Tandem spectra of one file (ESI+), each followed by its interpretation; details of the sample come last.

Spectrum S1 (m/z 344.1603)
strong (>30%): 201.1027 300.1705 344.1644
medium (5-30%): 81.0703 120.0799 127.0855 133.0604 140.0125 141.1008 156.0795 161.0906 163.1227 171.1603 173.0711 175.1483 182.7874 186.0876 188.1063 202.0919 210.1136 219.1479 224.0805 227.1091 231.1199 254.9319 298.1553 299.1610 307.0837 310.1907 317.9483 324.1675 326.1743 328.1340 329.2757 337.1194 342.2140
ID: Likely formula C18H21N3O4 ([M+H]+, ion C18H22N3O4+). Confidence 0.82. Retention time: 125 s.
Possible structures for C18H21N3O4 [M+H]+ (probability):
CC1COc2c(N3CCN(C)CC3)ccc3c(=O)c(C(=O)O)cn1c23, p=0.07
CCOC(=O)CC1NCCN(CC(=O)c2c[nH]c3ccccc23)C1=O, p=0.03
none of these, p=0.90
Peak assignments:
81.0703 = C6H9+
120.0799 = C8H10N+
127.0855 = C6H11N2O+
133.0604 = C4H9N2O3+
141.1008 = C7H13N2O+
156.0795 = C11H10N+
161.0906 = C6H13N2O3+
163.1227 = C10H15N2+
173.0711 = C10H9N2O+
175.1483 = C13H19+
186.0876 = C7H12N3O3+
188.1063 = C12H14NO+
201.1027 = C12H13N2O+
219.1479 = C13H19N2O+
224.0805 = C13H10N3O+
298.1553 = C17H20N3O2+ (CH2O2 lost)
300.1705 = C17H22N3O2+ (CO2 lost)

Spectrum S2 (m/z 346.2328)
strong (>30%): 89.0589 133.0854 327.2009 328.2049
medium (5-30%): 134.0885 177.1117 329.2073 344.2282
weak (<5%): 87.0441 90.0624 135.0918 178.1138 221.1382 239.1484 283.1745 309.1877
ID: Unassigned. Retention time: 156 s.

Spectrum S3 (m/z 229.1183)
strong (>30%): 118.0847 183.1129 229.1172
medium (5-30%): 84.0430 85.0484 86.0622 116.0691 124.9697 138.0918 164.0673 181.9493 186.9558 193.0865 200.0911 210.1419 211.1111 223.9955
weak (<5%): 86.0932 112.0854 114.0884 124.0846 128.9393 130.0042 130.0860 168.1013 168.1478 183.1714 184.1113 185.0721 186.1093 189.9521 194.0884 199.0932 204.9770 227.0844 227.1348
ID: Likely formula C10H16N2O4 ([M+H]+, ion C10H17N2O4+). Class: Carboxylic acids and derivatives. Confidence 0.94. Retention time: 133 s.
Possible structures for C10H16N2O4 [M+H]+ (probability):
Pyroglutamylvaline, CC(C)C(NC(=O)C1CCC(=O)N1)C(=O)O, p=0.43
none of these, p=0.57
Peak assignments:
130.0860 = C6H12NO2+ (C4H5NO2 lost)
138.0918 = C8H12NO+ (C2H5NO3 lost)
168.1013 = C9H14NO2+ (CH3NO2 lost)
183.1129 = C9H15N2O2+ (CH2O2 lost)
200.0911 = C9H14NO4+ (CH3N lost)
229.1172 = precursor

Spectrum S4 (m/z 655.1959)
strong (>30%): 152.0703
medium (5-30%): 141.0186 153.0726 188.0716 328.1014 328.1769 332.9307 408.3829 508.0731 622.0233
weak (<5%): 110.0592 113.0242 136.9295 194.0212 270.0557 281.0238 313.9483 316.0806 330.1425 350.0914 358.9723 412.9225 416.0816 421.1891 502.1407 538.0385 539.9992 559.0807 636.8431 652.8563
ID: Composition C28H35N2O16+; not identified further. Class: Organooxygen compounds. Confidence 0.99. Retention time: 79 s.
Possible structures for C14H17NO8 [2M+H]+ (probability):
Acetaminophen glucuronide, CC(=O)Nc1ccc(OC2OC(C(=O)O)C(O)C(O)C2O)cc1, p=0.30
none of these, p=0.70
Peak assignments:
110.0592 = C6H8NO+
141.0186 = C6H5O4+
152.0703 = C8H10NO2+
328.1014 = C14H18NO8+
332.9307 = C4HN2O16+
350.0914 = C9H20NO13+
358.9723 = C8H7O16+
508.0731 = C21H18NO14+

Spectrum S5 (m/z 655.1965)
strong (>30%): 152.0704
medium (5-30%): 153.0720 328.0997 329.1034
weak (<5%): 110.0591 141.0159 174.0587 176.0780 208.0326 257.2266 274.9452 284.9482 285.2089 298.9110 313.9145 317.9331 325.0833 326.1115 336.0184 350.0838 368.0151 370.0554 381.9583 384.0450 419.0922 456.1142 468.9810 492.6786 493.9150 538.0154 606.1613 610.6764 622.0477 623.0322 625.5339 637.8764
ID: Composition C28H35N2O16+; not identified further. Class: Organooxygen compounds. Confidence 0.99. Retention time: 81 s.
Possible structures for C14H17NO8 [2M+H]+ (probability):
Acetaminophen glucuronide, CC(=O)Nc1ccc(OC2OC(C(=O)O)C(O)C(O)C2O)cc1, p=0.30
none of these, p=0.70
Peak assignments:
152.0704 = C8H10NO2+

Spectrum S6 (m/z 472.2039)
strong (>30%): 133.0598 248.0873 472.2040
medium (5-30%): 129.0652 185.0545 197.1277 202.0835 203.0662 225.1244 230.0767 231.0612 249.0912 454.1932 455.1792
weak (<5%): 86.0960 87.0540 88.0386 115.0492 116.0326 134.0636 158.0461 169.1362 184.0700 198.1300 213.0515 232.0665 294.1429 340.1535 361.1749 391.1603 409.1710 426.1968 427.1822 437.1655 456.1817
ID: Likely formula C19H29N5O9 ([M+H]+, ion C19H30N5O9+). Confidence 0.94. Retention time: 139 s.
Peak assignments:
129.0652 = C5H9N2O2+
133.0598 = C4H9N2O3+
185.0545 = C7H9N2O4+
197.1277 = C10H17N2O2+
203.0662 = C7H11N2O5+
230.0767 = C8H12N3O5+
231.0612 = C8H11N2O6+
248.0873 = C8H14N3O6+
454.1932 = C19H28N5O8+ (H2O lost)
472.2040 = precursor

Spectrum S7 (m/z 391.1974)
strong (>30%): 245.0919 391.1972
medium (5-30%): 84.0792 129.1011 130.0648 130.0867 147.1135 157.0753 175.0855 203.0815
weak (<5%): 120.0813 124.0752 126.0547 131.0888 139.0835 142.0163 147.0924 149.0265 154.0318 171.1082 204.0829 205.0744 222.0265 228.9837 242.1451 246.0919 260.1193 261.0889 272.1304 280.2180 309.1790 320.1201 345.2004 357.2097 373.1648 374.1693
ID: Likely formula C19H26N4O5 ([M+H]+, ion C19H27N4O5+). Class: Carboxylic acids and derivatives. Confidence 0.93. Retention time: 136 s.
Possible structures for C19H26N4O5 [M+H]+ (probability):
NCCCCC(NC(=O)CC1NC(=O)C(Cc2ccccc2)NC1=O)C(=O)O (in silico), p=0.19
none of these, p=0.81
Peak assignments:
120.0813 = C8H10N+
124.0752 = C7H10NO+
126.0547 = C6H8NO2+
129.1011 = C6H13N2O+
130.0648 = C9H8N+
130.0867 = C6H12NO2+
157.0753 = C10H9N2+
175.0855 = C10H11N2O+
203.0815 = C11H11N2O2+
205.0744 = C14H9N2+
245.0919 = C13H13N2O3+
246.0919 = C17H12NO+
309.1790 = C16H25N2O4+ (C3H2N2O lost)
374.1693 = C19H24N3O5+ (NH3 lost)
391.1972 = precursor

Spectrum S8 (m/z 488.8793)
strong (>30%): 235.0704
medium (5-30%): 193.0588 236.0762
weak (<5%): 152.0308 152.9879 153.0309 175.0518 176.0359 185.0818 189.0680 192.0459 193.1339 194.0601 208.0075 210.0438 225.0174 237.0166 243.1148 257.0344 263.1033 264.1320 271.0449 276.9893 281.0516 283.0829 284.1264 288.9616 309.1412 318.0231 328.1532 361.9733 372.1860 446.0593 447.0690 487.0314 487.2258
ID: Unassigned. Retention time: 114 s.

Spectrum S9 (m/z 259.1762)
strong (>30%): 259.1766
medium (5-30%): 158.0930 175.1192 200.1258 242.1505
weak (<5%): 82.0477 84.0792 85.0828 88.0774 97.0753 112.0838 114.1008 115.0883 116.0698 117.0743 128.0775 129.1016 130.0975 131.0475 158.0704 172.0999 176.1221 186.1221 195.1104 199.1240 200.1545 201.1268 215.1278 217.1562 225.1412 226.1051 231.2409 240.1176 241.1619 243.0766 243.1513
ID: Likely formula C11H22N4O3 ([M+H]+, ion C11H23N4O3+). Class: Carboxylic acids and derivatives. Confidence 0.95. Retention time: 128 s.
Peak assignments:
97.0753 = C5H9N2+
116.0698 = C5H10NO2+
129.1016 = C6H13N2O+
130.0975 = C5H12N3O+
175.1192 = C6H15N4O2+ (C5H8O lost)
186.1221 = C8H16N3O2+ (C3H7NO lost)
242.1505 = C11H20N3O3+ (NH3 lost)
259.1766 = precursor

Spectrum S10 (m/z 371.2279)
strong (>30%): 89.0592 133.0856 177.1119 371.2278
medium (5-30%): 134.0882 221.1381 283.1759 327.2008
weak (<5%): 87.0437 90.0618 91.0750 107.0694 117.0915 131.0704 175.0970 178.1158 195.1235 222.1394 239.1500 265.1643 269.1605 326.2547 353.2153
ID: Composition C16H35O9+; not identified further. Confidence 0.99. Retention time: 162 s.
Peak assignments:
89.0592 = C4H9O2+
133.0856 = C6H13O3+
177.1119 = C8H17O4+
221.1381 = C10H21O5+
327.2008 = C14H31O8+ (C2H4O lost)
371.2278 = precursor

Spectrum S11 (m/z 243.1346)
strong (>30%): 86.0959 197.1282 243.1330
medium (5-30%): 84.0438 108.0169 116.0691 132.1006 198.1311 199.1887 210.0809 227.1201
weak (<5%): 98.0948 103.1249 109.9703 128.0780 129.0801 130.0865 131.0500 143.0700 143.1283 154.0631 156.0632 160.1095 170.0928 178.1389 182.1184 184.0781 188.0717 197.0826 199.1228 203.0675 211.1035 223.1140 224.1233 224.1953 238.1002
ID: Likely formula C11H18N2O4 ([M+H]+, ion C11H19N2O4+). Class: Carboxylic acids and derivatives. Confidence 0.98. Retention time: 158 s.
Possible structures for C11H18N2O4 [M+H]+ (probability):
Pyroglutamylleucine, CC(C)CC(NC(=O)C1CCC(=O)N1)C(=O)O, p=0.38
PyroglutamylIsoleucine, CCC(C)C(NC(=O)C1CCC(=O)N1)C(=O)O, p=0.09
2-[(5-oxopyrrolidine-2-carbonyl)amino]hexanoic acid, CCCCC(NC(=O)C1CCC(=O)N1)C(=O)O, p=0.03
none of these, p=0.50
Peak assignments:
84.0438 = C4H6NO+
86.0959 = C5H12N+
132.1006 = C6H14NO2+
197.1282 = C10H17N2O2+ (CH2O2 lost)
243.1330 = precursor

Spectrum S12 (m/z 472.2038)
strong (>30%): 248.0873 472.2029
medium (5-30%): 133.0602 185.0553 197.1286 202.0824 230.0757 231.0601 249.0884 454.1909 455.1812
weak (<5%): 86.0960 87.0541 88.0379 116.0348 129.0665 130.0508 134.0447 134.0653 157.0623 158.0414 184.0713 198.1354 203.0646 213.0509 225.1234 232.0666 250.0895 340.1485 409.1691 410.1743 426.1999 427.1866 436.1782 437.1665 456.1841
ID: Likely formula C19H29N5O9 ([M+H]+, ion C19H30N5O9+). Confidence 0.94. Retention time: 140 s.
Peak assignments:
133.0602 = C4H9N2O3+
185.0553 = C7H9N2O4+
197.1286 = C10H17N2O2+
202.0824 = C7H12N3O4+
225.1234 = C11H17N2O3+
230.0757 = C8H12N3O5+
231.0601 = C8H11N2O6+
248.0873 = C8H14N3O6+
454.1909 = C19H28N5O8+ (H2O lost)
472.2029 = precursor

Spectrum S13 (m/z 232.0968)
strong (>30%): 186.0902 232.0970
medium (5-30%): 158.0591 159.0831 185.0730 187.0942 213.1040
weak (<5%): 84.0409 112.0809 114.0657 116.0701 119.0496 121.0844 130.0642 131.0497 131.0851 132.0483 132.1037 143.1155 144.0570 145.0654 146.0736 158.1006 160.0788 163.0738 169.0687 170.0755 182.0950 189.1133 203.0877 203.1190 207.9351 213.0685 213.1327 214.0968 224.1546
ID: Composition C13H14NO3+; not identified further. Confidence 0.94. Retention time: 143 s.
Peak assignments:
116.0701 = C5H10NO2+
119.0496 = C8H7O+
130.0642 = C9H8N+
131.0497 = C9H7O+
131.0851 = C10H11+
144.0570 = C10H8O+•
158.0591 = C10H8NO+ (C3H6O2 lost)
186.0902 = C12H12NO+ (CH2O2 lost)
232.0970 = precursor

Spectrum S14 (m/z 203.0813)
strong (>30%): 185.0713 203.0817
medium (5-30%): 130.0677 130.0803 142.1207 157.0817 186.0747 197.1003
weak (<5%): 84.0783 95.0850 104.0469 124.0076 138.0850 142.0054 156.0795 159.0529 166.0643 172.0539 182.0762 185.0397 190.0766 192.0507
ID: Likely formula C11H10N2O2 ([M+H]+, ion C11H11N2O2+). Confidence 0.90. Retention time: 131 s.
Possible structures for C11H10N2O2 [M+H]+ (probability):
Vasicinone, O=c1c2ccccc2nc2n1CCC2O, p=0.39
none of these, p=0.61
Peak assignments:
185.0713 = C11H9N2O+ (H2O lost)
203.0817 = precursor

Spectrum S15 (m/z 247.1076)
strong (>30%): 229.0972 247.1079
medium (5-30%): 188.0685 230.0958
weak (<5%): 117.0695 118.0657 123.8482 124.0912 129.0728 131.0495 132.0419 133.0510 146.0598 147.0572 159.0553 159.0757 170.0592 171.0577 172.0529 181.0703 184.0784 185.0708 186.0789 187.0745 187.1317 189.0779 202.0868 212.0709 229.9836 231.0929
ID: Likely formula C13H14N2O3 ([M+H]+, ion C13H15N2O3+). Confidence 0.97. Retention time: 143 s.
Peak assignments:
146.0598 = C9H8NO+
229.0972 = C13H13N2O2+ (H2O lost)
247.1079 = precursor

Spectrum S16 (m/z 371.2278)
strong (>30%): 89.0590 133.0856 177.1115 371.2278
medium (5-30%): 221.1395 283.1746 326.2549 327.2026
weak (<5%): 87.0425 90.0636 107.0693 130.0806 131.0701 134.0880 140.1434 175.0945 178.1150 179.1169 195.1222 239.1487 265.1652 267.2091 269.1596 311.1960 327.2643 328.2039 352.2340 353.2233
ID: C16H34O9, seen as [M+H]+; assigned to Octaethylene glycol, OCCOCCOCCOCCOCCOCCOCCOCCO. Class: Organooxygen compounds. Confidence 0.90. Retention time: 161 s.
Possible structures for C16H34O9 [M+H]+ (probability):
Octaethylene glycol, OCCOCCOCCOCCOCCOCCOCCOCCO, p=0.90
none of these, p=0.10
Peak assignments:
89.0590 = C4H9O2+ (piece *CCOCCO)
133.0856 = C6H13O3+ (piece *CCOCCOCCO)
177.1115 = C8H17O4+ (piece *CCOCCOCCOCCO)
239.1487 = C10H23O6+ (piece *OCCOCCOCCOCCOCCO)
269.1596 = C11H25O7+
283.1746 = C12H27O7+ (piece *OCCOCCOCCOCCOCCOCCO)

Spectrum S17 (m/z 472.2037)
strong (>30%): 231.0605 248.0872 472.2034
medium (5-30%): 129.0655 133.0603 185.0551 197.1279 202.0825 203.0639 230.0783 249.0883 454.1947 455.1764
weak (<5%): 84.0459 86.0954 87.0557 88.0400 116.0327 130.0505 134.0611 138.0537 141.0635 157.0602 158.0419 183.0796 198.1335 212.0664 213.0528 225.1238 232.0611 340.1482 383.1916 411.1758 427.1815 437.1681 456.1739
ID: Likely formula C19H29N5O9 ([M+H]+, ion C19H30N5O9+). Confidence 0.95. Retention time: 141 s.
Peak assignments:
86.0954 = C5H12N+
87.0557 = C3H7N2O+
88.0400 = C3H6NO2+
129.0655 = C5H9N2O2+
133.0603 = C4H9N2O3+
185.0551 = C7H9N2O4+
197.1279 = C10H17N2O2+
202.0825 = C7H12N3O4+
225.1238 = C11H17N2O3+
231.0605 = C8H11N2O6+
248.0872 = C8H14N3O6+
340.1482 = C15H22N3O6+
455.1764 = C19H27N4O9+ (NH3 lost)
472.2034 = precursor

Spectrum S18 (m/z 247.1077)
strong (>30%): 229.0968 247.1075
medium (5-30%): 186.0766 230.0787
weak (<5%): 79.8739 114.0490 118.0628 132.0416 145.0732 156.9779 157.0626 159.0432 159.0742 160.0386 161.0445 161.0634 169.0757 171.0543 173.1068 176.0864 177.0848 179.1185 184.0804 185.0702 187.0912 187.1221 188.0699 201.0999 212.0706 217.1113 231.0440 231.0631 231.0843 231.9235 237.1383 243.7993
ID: Likely formula C13H14N2O3 ([M+H]+, ion C13H15N2O3+). Confidence 0.95. Retention time: 143 s.
Peak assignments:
185.0702 = C11H9N2O+ (C2H6O2 lost)
188.0699 = C11H10NO2+ (C2H5NO lost)
229.0968 = C13H13N2O2+ (H2O lost)
247.1075 = precursor

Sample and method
Organism or sample type: Homo sapiens
Instrument: maXis
Study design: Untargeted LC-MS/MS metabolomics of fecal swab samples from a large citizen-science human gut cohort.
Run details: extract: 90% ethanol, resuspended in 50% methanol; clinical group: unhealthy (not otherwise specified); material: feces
Title: AmericanGut3K dataset
Tags: Fecal
